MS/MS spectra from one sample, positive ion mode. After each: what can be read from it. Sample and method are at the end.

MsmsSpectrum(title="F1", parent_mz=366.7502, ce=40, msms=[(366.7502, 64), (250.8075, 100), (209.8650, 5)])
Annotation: Unassigned. Retention time: 975 s.

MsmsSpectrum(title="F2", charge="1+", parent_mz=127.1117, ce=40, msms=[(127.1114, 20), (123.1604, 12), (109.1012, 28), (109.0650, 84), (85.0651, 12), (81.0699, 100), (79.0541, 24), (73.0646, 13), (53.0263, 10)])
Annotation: C8H15O+; most likely C8H14O as [M+H]+. No structure assigned. Retention time: 978 s.
Assigned peaks: m/z 73.0646 C4H9O+; m/z 79.0541 C6H7+; m/z 81.0699 C6H9+; m/z 85.0651 C5H9O+; m/z 109.1012 C8H13+; m/z 127.1114 C8H15O+ (precursor)

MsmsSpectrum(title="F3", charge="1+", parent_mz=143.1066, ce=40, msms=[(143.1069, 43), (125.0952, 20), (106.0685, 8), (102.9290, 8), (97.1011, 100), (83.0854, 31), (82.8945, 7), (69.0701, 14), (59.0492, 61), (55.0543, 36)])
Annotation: C8H15O2+; most likely C8H14O2 as [M+H]+. No structure assigned. Retention time: 982 s.
Assigned peaks: m/z 55.0543 C4H7+; m/z 59.0492 C3H7O+; m/z 69.0701 C5H9+; m/z 83.0854 C6H11+; m/z 97.1011 C7H13+; m/z 125.0952 C8H13O+; m/z 143.1069 C8H15O2+ (precursor)

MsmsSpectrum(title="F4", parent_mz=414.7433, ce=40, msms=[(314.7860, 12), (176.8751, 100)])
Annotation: No confident match or formula. Retention time: 976 s.

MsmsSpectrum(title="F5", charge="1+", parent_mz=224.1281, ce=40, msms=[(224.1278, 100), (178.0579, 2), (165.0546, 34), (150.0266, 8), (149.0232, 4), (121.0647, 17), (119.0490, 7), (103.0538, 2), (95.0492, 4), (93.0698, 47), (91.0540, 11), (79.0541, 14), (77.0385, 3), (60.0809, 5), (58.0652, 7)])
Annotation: The ion is C12H18NO3+. Retention time: 985 s.
Assigned peaks: m/z 58.0652 C3H8N+; m/z 60.0809 C3H10N+; m/z 77.0385 C6H5+; m/z 79.0541 C6H7+; m/z 91.0540 C7H7+; m/z 93.0698 C7H9+; m/z 95.0492 C6H7O+; m/z 103.0538 C8H7+; m/z 119.0490 C8H7O+; m/z 121.0647 C8H9O+; m/z 165.0546 C9H9O3+; m/z 224.1278 C12H18NO3+ (precursor)
Candidates for C12H18NO3 [M]+, with the chance of each: tyrosine betaine, C[N+](C)(C)C(Cc1ccc(O)cc1)C(=O)O (10%); C[N+](C)(C)CC(OC(=O)O)c1ccccc1 (in silico) (5%); other (85%)

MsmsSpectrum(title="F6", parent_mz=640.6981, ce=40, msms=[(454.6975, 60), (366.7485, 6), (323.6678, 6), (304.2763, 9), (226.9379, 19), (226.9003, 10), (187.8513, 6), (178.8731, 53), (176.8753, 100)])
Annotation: No annotation. Retention time: 978 s.

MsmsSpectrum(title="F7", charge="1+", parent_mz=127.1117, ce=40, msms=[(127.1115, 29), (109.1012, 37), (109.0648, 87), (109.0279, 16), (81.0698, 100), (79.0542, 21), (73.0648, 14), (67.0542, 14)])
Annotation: C8H15O+; most likely C8H14O as [M+H]+. No structure assigned. Retention time: 989 s.
Assigned peaks: m/z 67.0542 C5H7+; m/z 73.0648 C4H9O+; m/z 79.0542 C6H7+; m/z 81.0698 C6H9+; m/z 109.1012 C8H13+; m/z 127.1115 C8H15O+ (precursor)

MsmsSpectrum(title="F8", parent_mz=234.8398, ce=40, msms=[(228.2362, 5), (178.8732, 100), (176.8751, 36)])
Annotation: No annotation. Retention time: 976 s.

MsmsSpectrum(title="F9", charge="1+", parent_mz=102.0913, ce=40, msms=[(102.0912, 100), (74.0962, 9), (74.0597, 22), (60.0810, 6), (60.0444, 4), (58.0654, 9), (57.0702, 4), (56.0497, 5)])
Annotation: The ion is C5H12NO+. Likely class: Carboxylic acids and derivatives. Retention time: 980 s.
Assigned peaks: m/z 56.0497 C3H6N+; m/z 57.0702 C4H9+; m/z 58.0654 C3H8N+; m/z 60.0444 C2H6NO+; m/z 60.0810 C3H10N+; m/z 74.0597 C3H8NO+; m/z 74.0962 C4H12N+; m/z 102.0912 C5H12NO+ (precursor)

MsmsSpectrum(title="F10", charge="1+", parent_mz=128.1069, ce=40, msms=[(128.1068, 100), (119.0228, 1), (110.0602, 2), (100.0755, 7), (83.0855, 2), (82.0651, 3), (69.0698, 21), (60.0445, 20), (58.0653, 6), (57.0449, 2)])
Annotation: The ion is C7H14NO+. Retention time: 981 s.
Assigned peaks: m/z 58.0653 C3H8N+; m/z 60.0445 C2H6NO+; m/z 69.0698 C5H9+; m/z 82.0651 C5H8N+; m/z 83.0855 C6H11+; m/z 100.0755 C5H10NO+; m/z 128.1068 C7H14NO+ (precursor)

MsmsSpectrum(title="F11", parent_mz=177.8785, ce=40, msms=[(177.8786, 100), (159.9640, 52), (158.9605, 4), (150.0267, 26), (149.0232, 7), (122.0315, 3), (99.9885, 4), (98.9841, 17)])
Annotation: No confident match or formula. Retention time: 976 s.

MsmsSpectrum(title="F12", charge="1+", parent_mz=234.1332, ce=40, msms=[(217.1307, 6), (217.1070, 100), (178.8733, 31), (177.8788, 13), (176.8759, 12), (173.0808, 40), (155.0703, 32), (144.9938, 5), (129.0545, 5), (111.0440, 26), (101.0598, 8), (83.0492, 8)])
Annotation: The ion is C10H20NO5+. Retention time: 979 s.
Assigned peaks: m/z 83.0492 C5H7O+; m/z 101.0598 C5H9O2+; m/z 111.0440 C6H7O2+; m/z 129.0545 C6H9O3+; m/z 155.0703 C8H11O3+; m/z 173.0808 C8H13O4+; m/z 217.1070 C10H17O5+

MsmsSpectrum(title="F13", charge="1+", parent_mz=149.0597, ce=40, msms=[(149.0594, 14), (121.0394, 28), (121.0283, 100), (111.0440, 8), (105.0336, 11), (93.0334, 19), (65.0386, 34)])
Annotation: The ion is C9H9O2+. Retention time: 983 s.
Assigned peaks: m/z 65.0386 C5H5+; m/z 93.0334 C6H5O+; m/z 105.0336 C7H5O+; m/z 111.0440 C6H7O2+; m/z 121.0283 C7H5O2+; m/z 149.0594 C9H9O2+ (precursor)
Candidates for C9H10O3 [M+H-H2O]+, with the chance of each: Ethyl salicylate, CCOC(=O)c1ccccc1O (20%); 2-Ethoxybenzoic acid, CCOc1ccccc1C(=O)O (3%); other (77%)

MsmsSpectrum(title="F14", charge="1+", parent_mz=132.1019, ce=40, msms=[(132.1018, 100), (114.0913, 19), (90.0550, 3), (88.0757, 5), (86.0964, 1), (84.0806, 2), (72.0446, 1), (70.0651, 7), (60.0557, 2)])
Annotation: Tentative: 4-(2-Hydroxyethyl)morpholine (C6H13NO2, [M+H]+), OCCN1CCOCC1, or a close isomer. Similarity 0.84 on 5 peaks. Retention time: 981 s.
Assigned peaks: m/z 70.0651 C4H8N+; m/z 84.0806 C5H10N+; m/z 86.0964 C5H12N+; m/z 88.0757 C4H10NO+; m/z 114.0913 C6H12NO+; m/z 132.1018 C6H14NO2+ (precursor)

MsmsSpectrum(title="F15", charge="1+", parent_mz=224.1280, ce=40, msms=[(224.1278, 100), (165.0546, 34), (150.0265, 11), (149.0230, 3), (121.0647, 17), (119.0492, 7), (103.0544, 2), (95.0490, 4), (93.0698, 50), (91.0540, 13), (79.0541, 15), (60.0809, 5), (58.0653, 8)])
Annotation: The ion is C12H18NO3+. Retention time: 975 s.
Assigned peaks: m/z 58.0653 C3H8N+; m/z 60.0809 C3H10N+; m/z 79.0541 C6H7+; m/z 91.0540 C7H7+; m/z 93.0698 C7H9+; m/z 95.0490 C6H7O+; m/z 103.0544 C8H7+; m/z 119.0492 C8H7O+; m/z 121.0647 C8H9O+; m/z 165.0546 C9H9O3+; m/z 224.1278 C12H18NO3+ (precursor)
Candidates for C12H18NO3 [M]+, with the chance of each: tyrosine betaine, C[N+](C)(C)C(Cc1ccc(O)cc1)C(=O)O (10%); C[N+](C)(C)CC(OC(=O)O)c1ccccc1 (in silico) (5%); other (85%)

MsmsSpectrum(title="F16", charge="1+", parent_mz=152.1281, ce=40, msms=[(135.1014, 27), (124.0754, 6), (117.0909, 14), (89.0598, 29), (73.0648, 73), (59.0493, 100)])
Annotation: C6H18NO3+; most likely C6H14O3 as [M+NH4]+. No structure assigned. Retention time: 984 s.
Assigned peaks: m/z 59.0493 C3H7O+; m/z 73.0648 C4H9O+; m/z 89.0598 C4H9O2+; m/z 117.0909 C6H13O2+; m/z 135.1014 C6H15O3+

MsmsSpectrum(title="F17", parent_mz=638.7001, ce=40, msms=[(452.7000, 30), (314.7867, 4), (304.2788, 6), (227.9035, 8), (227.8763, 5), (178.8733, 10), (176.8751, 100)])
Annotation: No annotation. Retention time: 976 s.

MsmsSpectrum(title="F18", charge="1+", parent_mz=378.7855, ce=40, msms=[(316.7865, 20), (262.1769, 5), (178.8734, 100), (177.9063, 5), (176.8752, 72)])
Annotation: Unassigned. Retention time: 978 s.

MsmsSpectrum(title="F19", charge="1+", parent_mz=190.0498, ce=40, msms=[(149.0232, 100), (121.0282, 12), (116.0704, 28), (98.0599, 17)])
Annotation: Best ion formula, uncertain: C10H8NO3+. Retention time: 982 s.
Assigned peaks: m/z 121.0282 C7H5O2+; m/z 149.0232 C8H5O3+

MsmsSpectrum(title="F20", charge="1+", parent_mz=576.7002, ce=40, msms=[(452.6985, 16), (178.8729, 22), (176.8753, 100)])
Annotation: Unassigned. Retention time: 978 s.

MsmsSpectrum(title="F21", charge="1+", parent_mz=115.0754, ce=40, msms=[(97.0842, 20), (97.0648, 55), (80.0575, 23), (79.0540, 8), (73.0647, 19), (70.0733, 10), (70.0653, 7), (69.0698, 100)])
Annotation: C6H11O2+; most likely C6H10O2 as [M+H]+. No structure assigned. Retention time: 975 s.
Assigned peaks: m/z 69.0698 C5H9+; m/z 73.0647 C4H9O+; m/z 79.0540 C6H7+; m/z 97.0648 C6H9O+
Candidates for C6H10O2 [M+H]+, with the chance of each: Caprolactone, O=C1CCCCCO1 (26%); Hexane-2,5-dione, CC(=O)CCC(C)=O (4%); Gamma-Caprolactone, CCC1CCC(=O)O1 (4%); 3,4-hexanedione, CCC(=O)C(=O)CC (4%); other (62%)

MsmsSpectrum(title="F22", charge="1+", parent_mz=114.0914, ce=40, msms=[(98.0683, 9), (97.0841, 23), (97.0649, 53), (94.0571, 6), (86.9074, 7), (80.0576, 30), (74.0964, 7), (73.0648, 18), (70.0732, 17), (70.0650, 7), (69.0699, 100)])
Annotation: The ion is C6H12NO+. Retention time: 986 s.
Assigned peaks: m/z 69.0699 C5H9+; m/z 70.0650 C4H8N+; m/z 73.0648 C4H9O+; m/z 97.0649 C6H9O+

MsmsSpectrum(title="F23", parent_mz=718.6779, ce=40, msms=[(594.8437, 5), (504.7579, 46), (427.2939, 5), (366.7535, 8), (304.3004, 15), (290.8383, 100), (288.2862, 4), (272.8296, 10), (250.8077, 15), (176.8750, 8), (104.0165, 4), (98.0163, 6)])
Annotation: Unassigned. Retention time: 989 s.

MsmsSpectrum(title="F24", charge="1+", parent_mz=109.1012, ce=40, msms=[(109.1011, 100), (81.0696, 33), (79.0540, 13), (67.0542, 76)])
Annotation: The ion is C8H13+. Retention time: 987 s.
Assigned peaks: m/z 67.0542 C5H7+; m/z 79.0540 C6H7+; m/z 81.0696 C6H9+; m/z 109.1011 C8H13+ (precursor)

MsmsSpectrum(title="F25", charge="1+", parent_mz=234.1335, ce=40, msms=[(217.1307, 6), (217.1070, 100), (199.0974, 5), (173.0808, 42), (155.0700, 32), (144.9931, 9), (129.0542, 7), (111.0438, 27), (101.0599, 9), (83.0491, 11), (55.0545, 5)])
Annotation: The ion is C10H20NO5+. Retention time: 989 s.
Assigned peaks: m/z 55.0545 C4H7+; m/z 83.0491 C5H7O+; m/z 101.0599 C5H9O2+; m/z 111.0438 C6H7O2+; m/z 129.0542 C6H9O3+; m/z 155.0700 C8H11O3+; m/z 173.0808 C8H13O4+; m/z 217.1070 C10H17O5+

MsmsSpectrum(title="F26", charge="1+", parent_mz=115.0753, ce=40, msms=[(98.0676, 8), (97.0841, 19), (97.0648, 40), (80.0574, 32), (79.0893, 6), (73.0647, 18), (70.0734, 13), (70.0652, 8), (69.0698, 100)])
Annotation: C6H11O2+; most likely C6H10O2 as [M+H]+. No structure assigned. Retention time: 986 s.
Assigned peaks: m/z 69.0698 C5H9+; m/z 73.0647 C4H9O+; m/z 97.0648 C6H9O+
Candidates for C6H10O2 [M+H]+, with the chance of each: Caprolactone, O=C1CCCCCO1 (26%); Hexane-2,5-dione, CC(=O)CCC(C)=O (4%); Gamma-Caprolactone, CCC1CCC(=O)O1 (4%); 3,4-hexanedione, CCC(=O)C(=O)CC (4%); other (62%)

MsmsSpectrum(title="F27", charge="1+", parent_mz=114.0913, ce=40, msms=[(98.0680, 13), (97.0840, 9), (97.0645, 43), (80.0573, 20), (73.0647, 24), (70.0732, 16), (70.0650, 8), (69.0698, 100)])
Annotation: The ion is C6H12NO+. Retention time: 975 s.
Assigned peaks: m/z 69.0698 C5H9+; m/z 70.0650 C4H8N+; m/z 73.0647 C4H9O+; m/z 97.0645 C6H9O+

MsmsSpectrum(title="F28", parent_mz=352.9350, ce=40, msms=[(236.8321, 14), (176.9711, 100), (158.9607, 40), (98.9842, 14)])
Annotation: No confident match or formula. Retention time: 985 s.

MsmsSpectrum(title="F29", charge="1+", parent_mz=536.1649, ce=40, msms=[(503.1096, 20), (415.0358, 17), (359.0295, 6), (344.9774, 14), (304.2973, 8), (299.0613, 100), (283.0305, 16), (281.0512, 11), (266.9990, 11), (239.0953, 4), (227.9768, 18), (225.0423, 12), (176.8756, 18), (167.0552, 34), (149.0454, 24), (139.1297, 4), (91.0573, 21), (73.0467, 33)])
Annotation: Not annotated. Retention time: 982 s.

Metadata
Mass spectrometer: Thermo Q Exactive HF-X Orbitrap
Method: data-dependent MS/MS, positive mode
Run type: pooled QC
Run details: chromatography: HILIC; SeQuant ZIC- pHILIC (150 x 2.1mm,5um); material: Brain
Project: Balancing brain metabolic states during sickness and recovery sleep
